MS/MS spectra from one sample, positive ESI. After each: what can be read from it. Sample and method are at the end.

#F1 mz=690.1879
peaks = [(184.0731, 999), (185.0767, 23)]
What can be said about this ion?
Not annotated. Elutes at 962 s. CE 27.5.

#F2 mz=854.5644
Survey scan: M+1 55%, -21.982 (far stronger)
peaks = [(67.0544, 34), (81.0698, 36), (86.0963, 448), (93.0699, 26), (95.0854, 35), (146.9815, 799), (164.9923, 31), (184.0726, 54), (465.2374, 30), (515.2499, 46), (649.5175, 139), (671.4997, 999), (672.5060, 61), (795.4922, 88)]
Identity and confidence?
Ion C48H82NNaO8P+, likely [M+Na]+ of C48H82NO8P; structure open. (p = 0.93). Elutes at 951 s. CE 27.5.

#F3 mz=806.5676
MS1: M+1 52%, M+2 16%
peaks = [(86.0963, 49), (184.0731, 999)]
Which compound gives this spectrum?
Lipid PC 38:6 (C46H80NO8P, [M+H]+); chains and positions are not fixed. (p = 0.97). Elutes at 962 s. CE 27.5.

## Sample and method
MS platform: Thermo Q Exactive Orbitrap
This injection: method: positive mode; run type: pooled QC; sample source: Heart; genotype: CHCHD10 S55L Het; treatment: High Fat Diet; material: Heart
Dataset: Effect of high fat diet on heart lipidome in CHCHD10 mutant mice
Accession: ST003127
